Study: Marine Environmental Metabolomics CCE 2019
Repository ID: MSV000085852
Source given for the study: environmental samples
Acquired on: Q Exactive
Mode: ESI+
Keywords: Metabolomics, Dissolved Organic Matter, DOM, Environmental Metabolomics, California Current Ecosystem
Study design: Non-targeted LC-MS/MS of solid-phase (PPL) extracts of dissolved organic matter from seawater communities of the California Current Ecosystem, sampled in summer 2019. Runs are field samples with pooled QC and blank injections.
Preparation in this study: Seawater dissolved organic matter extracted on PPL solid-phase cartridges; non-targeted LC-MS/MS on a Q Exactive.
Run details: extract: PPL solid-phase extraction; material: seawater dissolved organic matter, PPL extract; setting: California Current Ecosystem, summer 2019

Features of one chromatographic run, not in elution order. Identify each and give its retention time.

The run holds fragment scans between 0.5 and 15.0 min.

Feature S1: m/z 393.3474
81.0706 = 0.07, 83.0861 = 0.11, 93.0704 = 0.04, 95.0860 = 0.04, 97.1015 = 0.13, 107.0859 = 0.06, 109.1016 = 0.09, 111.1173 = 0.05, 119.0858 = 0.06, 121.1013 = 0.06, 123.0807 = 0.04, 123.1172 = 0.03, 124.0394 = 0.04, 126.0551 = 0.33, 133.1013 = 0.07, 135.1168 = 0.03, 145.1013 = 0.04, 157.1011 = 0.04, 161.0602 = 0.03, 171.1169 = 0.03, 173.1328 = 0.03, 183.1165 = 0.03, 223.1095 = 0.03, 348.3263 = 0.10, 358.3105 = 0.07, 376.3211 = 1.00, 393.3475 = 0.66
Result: Ion formula C24H45N2O2+; adduct and structure open. Eluted at 10.7 min.
Fragment ions: 393.3475: C24H45N2O2+ precursor; 376.3211: C24H42NO2+; 358.3105: C24H40NO+; 348.3263: C23H42NO+; 157.1011: C12H13+; 133.1013: C10H13+; 126.0551: C6H8NO2+; 123.0807: C8H11O+; 121.1013: C9H13+; 119.0858: C9H11+; 111.1173: C8H15+; 109.1016: C8H13+; 107.0859: C8H11+; 97.1015: C7H13+; 83.0861: C6H11+; 81.0706: C6H9+

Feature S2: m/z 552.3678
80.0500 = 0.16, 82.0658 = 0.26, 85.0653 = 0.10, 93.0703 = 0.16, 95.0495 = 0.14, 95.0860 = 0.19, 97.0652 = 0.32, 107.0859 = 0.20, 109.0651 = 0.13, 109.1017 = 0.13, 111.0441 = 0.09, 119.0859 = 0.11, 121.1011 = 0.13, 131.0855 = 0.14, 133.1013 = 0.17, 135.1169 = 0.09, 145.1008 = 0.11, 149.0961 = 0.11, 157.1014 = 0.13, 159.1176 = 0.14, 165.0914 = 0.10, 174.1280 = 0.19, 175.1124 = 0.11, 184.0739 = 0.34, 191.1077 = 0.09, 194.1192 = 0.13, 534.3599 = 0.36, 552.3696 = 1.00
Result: Formula only (level 4): ion C34H50NO5+; adduct uncertain. Eluted at 10.6 min.
Fragment ions: 552.3696: C34H50NO5+ precursor; 534.3599: C34H48NO4+; 191.1077: C12H15O2+; 184.0739: C9H12O4+•; 175.1124: C12H15O+; 174.1280: C12H16N+; 165.0914: C10H13O2+; 159.1176: C12H15+; 157.1014: C12H13+; 149.0961: C10H13O+; 135.1169: C10H15+; 133.1013: C10H13+; 131.0855: C10H11+; 121.1011: C9H13+; 119.0859: C9H11+; 111.0441: C6H7O2+; 109.1017: C8H13+; 109.0651: C7H9O+; 107.0859: C8H11+; 97.0652: C6H9O+; 95.0860: C7H11+; 95.0495: C6H7O+; 93.0703: C7H9+; 85.0653: C5H9O+; 82.0658: C5H8N+; 80.0500: C5H6N+

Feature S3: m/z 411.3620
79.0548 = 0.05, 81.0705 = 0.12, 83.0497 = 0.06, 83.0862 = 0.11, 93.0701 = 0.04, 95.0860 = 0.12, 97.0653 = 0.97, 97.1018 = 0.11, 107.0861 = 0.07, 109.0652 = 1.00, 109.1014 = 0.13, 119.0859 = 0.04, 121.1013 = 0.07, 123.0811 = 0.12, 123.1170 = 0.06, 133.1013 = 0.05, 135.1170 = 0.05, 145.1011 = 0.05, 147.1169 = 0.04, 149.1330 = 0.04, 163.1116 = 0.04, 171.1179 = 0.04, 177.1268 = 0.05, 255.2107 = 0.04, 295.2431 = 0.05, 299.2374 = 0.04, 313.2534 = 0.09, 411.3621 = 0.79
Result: Ion C29H47O+, likely [M+H]+ of C29H46O; structure open. Eluted at 12.2 min.
Candidates for C29H46O [M+H]+, with the chance of each: Stigmasta-4,22-dien-3-one, CCC(C=CC(C)C1CCC2C3CCC4=CC(=O)CCC4(C)C3CCC12C)C(C)C (0.21); C=C(CCC(C)C1CCC2C3CCC4=CC(=O)CCC4(C)C3CCC12C)C(C)CC (0.03); none of these (0.76)
Fragment ions: 411.3621: C29H47O+ precursor; 313.2534: C22H33O+; 299.2374: C21H31O+; 295.2431: C22H31+; 149.1330: C11H17+; 147.1169: C11H15+; 135.1170: C10H15+; 133.1013: C10H13+; 123.1170: C9H15+; 123.0811: C8H11O+; 121.1013: C9H13+; 109.1014: C8H13+; 109.0652: C7H9O+; 107.0861: C8H11+; 97.1018: C7H13+; 97.0653: C6H9O+; 95.0860: C7H11+; 83.0862: C6H11+; 83.0497: C5H7O+; 81.0705: C6H9+; 79.0548: C6H7+

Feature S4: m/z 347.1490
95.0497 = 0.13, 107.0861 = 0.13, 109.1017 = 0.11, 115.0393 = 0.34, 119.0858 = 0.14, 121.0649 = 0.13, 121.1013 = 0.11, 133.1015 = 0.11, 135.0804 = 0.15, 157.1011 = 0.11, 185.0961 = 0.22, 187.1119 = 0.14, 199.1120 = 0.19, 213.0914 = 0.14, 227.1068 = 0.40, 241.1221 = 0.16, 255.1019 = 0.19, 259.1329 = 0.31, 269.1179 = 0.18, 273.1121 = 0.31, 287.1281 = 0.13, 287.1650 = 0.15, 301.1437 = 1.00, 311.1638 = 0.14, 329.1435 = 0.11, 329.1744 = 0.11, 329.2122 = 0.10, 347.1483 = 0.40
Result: Ion formula C19H23O6+; adduct and structure open. Eluted at 9.8 min.
Fragment ions: 347.1483: C19H23O6+ precursor; 301.1437: C18H21O4+; 287.1281: C17H19O4+; 273.1121: C16H17O4+; 269.1179: C17H17O3+; 259.1329: C16H19O3+; 255.1019: C16H15O3+; 241.1221: C16H17O2+; 227.1068: C15H15O2+; 213.0914: C14H13O2+; 199.1120: C14H15O+; 187.1119: C13H15O+; 185.0961: C13H13O+; 157.1011: C12H13+; 135.0804: C9H11O+; 133.1015: C10H13+; 121.1013: C9H13+; 121.0649: C8H9O+; 119.0858: C9H11+; 115.0393: C5H7O3+; 109.1017: C8H13+; 107.0861: C8H11+; 95.0497: C6H7O+

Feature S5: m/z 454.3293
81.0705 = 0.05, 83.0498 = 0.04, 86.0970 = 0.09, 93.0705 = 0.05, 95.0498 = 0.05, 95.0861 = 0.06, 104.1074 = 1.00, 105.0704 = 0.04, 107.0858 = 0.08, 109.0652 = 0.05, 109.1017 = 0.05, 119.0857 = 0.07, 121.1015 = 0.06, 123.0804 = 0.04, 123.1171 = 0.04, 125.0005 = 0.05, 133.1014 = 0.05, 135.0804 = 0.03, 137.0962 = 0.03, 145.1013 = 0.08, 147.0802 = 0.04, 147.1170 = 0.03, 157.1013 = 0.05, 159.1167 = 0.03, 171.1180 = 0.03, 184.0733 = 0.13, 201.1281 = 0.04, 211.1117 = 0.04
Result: Ion formula C22H49NO6P+; adduct and structure open. Eluted at 9.9 min.
Fragment ions: 184.0733: C5H15NO4P+; 157.1013: C12H13+; 133.1014: C10H13+; 125.0005: C2H6O4P+; 123.1171: C9H15+; 123.0804: C8H11O+; 121.1015: C9H13+; 119.0857: C9H11+; 109.1017: C8H13+; 109.0652: C7H9O+; 107.0858: C8H11+; 104.1074: C5H14NO+; 95.0861: C7H11+; 95.0498: C6H7O+; 93.0705: C7H9+; 86.0970: C5H12N+; 83.0498: C5H7O+; 81.0705: C6H9+

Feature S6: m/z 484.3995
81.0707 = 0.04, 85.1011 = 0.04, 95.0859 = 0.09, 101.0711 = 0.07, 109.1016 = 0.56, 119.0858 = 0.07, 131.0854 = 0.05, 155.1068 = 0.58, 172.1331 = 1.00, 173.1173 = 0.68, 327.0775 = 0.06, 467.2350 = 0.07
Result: Ion formula C28H54NO5+; adduct and structure open. Eluted at 11.5 min.
Fragment ions: 173.1173: C9H17O3+; 172.1331: C9H18NO2+; 155.1068: C9H15O2+; 131.0854: C10H11+; 119.0858: C9H11+; 109.1016: C8H13+; 95.0859: C7H11+; 81.0707: C6H9+

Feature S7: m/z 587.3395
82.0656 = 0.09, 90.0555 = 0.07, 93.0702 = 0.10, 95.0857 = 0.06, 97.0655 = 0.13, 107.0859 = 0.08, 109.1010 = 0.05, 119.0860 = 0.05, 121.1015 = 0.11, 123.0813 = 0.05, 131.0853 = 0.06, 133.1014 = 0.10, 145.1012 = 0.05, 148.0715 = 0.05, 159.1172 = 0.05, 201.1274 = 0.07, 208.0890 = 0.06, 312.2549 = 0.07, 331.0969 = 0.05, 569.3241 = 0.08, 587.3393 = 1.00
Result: Ion C28H52NaO11+, likely [M+Na]+ of C28H52O11; structure open. This ion alone may not settle the call. Eluted at 10.8 min.
Fragment ions: 587.3393: C28H52NaO11+ precursor; 208.0890: C15H12O+•; 201.1274: C14H17O+; 159.1172: C12H15+; 133.1014: C10H13+; 131.0853: C10H11+; 123.0813: C8H11O+; 121.1015: C9H13+; 119.0860: C9H11+; 109.1010: C8H13+; 107.0859: C8H11+; 97.0655: C6H9O+; 95.0857: C7H11+; 93.0702: C7H9+

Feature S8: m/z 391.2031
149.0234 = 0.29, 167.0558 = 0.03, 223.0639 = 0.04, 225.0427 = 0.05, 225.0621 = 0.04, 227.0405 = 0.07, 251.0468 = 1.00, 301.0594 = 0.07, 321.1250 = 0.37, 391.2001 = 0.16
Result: Ion C22H32O4P+, likely [M+H]+ of C22H31O4P; structure open. Class: Organic phosphoric acids and derivatives. Eluted at 10.5 min.
Fragment ions: 391.2001: C22H32O4P+ precursor; 321.1250: C17H22O4P+; 251.0468: C12H12O4P+
